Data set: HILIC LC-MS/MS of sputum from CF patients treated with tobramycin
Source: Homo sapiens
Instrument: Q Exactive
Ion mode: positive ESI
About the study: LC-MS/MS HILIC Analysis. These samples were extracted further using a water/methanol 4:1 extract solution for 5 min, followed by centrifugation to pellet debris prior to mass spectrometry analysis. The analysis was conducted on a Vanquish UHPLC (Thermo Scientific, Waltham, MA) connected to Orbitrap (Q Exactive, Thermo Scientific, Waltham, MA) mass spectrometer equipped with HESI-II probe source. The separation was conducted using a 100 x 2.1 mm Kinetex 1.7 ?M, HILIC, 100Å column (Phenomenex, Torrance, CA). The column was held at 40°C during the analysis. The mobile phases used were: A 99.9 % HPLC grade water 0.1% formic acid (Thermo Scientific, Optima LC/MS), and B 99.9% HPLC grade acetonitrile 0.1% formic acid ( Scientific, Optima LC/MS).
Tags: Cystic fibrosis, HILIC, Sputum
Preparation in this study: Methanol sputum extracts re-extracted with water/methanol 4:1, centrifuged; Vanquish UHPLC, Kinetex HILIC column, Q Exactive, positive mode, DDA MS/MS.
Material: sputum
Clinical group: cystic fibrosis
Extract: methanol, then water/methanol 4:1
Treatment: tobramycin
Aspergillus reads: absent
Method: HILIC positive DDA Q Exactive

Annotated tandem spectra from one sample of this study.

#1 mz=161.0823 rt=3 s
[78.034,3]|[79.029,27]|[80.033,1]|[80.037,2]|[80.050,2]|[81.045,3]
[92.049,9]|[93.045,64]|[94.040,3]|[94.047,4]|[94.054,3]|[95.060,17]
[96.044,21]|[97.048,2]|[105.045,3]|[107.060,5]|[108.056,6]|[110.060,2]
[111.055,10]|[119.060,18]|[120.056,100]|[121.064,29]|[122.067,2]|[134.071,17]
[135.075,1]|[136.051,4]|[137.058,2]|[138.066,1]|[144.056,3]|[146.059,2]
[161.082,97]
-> Composition C8H9N4+; not identified further. Estimated probability 1.00.
Assigned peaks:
- 161.082 = C8H9N4+ (precursor)
- 134.071 = C7H8N3+ (HCN lost)
- 121.064 = C6H7N3+•
- 120.056 = C6H6N3+ (C2H3N lost)
- 119.060 = C7H7N2+ (CH2N2 lost)
- 108.056 = C5H6N3+ (C3H3N lost)
- 107.060 = C6H7N2+ (C2H2N2 lost)
- 95.060 = C5H7N2+ (C3H2N2 lost)
- 93.045 = C5H5N2+ (C3H4N2 lost)
- 92.049 = C6H6N+ (C2H3N3 lost)
- 79.029 = C4H3N2+ (C4H6N2 lost)

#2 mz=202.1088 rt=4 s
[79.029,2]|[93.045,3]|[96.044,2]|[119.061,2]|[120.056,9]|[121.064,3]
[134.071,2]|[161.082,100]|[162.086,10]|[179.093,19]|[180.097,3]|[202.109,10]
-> Composition C10H12N5+; not identified further. Estimated probability 0.99.
Assigned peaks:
- 202.109 = C10H12N5+ (precursor)
- 161.082 = C8H9N4+ (C2H3N lost)
- 120.056 = C6H6N3+ (C4H6N2 lost)

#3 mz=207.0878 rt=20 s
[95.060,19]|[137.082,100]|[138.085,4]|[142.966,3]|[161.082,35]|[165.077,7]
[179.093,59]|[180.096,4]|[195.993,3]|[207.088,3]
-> Composition C9H11N4O2+; not identified further. Estimated probability 0.99.
Assigned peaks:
- 207.088 = C9H11N4O2+ (precursor)
- 179.093 = C8H11N4O+ (CO lost)
- 165.077 = C7H9N4O+ (C2H2O lost)
- 161.082 = C8H9N4+ (CH2O2 lost)
- 137.082 = C6H9N4+ (C3H2O2 lost)
- 95.060 = C5H7N2+ (C4H4N2O2 lost)

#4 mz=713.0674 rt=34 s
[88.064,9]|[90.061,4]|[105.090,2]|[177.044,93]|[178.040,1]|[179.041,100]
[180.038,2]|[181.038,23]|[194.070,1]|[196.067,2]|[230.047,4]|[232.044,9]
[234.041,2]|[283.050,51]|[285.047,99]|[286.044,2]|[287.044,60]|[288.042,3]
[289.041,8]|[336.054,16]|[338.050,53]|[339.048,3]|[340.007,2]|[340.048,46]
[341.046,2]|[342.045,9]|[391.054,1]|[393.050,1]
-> Not annotated.

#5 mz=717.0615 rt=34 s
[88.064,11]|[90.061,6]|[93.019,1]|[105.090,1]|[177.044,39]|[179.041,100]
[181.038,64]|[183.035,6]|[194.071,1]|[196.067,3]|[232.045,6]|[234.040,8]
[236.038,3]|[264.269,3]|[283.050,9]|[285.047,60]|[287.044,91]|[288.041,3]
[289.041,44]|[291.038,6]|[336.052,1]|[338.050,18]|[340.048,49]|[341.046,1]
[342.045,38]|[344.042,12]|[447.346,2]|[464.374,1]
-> Unknown.

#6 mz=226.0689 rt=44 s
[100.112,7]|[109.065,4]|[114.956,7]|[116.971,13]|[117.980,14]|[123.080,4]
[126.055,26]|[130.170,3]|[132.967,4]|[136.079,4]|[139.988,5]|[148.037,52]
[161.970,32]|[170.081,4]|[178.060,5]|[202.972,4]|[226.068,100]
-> Composition C8H13NNaO5+; not identified further. This ion alone may not settle the call. Estimated probability 0.98.
Assigned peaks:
- 226.068 = C8H13NNaO5+ (precursor)
- 148.037 = C6H7NNaO2+ (C2H6O3 lost)
- 126.055 = C6H8NO2+ (C2H5NaO3 lost)
- 123.080 = C8H11O+ (H2NNaO4 lost)
- 109.065 = C7H9O+ (CH4NNaO4 lost)

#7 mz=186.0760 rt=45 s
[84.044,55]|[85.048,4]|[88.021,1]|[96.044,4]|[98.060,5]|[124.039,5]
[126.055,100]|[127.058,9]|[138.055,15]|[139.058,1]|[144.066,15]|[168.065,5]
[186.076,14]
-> Composition C8H12NO4+; not identified further. Estimated probability 1.00.
Assigned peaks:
- 186.076 = C8H12NO4+ (precursor)
- 168.065 = C8H10NO3+ (H2O lost)
- 144.066 = C6H10NO3+ (C2H2O lost)
- 138.055 = C7H8NO2+ (CH4O2 lost)
- 126.055 = C6H8NO2+ (C2H4O2 lost)
- 124.039 = C6H6NO2+ (C2H6O2 lost)
- 98.060 = C5H8NO+ (C3H4O3 lost)
- 96.044 = C5H6NO+ (C3H6O3 lost)
- 84.044 = C4H6NO+ (C4H6O3 lost)

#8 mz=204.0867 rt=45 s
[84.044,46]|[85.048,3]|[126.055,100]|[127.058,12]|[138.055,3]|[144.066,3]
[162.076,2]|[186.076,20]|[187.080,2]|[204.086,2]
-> Composition C8H14NO5+; not identified further. Likely class: Organooxygen compounds. Estimated probability 1.00.
Assigned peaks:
- 204.086 = C8H14NO5+ (precursor)
- 186.076 = C8H12NO4+ (H2O lost)
- 126.055 = C6H8NO2+ (C2H6O3 lost)
- 84.044 = C4H6NO+ (C4H8O4 lost)

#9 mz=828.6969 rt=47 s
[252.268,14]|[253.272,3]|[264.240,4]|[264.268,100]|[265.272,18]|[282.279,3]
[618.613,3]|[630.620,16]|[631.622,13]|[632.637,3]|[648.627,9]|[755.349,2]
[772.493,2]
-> [M+H]+ of HexCer 42:1;O3, C48H93NO9. Estimated probability 0.98.
Assigned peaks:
- 648.627 = C42H82NO3+ (C6H12O6 lost)
- 630.620 = C42H80NO2+ (C6H14O7 lost)
- 264.268 = C18H34N+
- 252.268 = C17H34N+

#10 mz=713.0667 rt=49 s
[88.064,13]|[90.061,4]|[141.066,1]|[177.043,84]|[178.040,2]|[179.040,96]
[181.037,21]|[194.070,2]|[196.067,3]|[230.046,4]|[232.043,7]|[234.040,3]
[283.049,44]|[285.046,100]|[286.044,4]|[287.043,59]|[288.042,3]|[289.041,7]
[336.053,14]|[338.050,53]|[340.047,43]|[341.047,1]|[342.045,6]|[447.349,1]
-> Not annotated.

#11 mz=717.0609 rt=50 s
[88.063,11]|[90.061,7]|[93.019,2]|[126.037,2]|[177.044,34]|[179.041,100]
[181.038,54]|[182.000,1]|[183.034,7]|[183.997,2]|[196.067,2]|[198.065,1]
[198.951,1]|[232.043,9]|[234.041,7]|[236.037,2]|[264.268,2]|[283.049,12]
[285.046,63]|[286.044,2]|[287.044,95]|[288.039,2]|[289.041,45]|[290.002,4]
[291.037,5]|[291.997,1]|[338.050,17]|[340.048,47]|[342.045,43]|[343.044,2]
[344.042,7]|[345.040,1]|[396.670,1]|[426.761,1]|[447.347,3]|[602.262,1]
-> Not annotated.

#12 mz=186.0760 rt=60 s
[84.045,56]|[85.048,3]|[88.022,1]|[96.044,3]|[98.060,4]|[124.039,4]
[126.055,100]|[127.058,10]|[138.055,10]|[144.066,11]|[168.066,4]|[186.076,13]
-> Composition C8H12NO4+; not identified further. Estimated probability 1.00.
Assigned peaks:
- 186.076 = C8H12NO4+ (precursor)
- 168.066 = C8H10NO3+ (H2O lost)
- 144.066 = C6H10NO3+ (C2H2O lost)
- 138.055 = C7H8NO2+ (CH4O2 lost)
- 126.055 = C6H8NO2+ (C2H4O2 lost)
- 124.039 = C6H6NO2+ (C2H6O2 lost)
- 84.045 = C4H6NO+ (C4H6O3 lost)
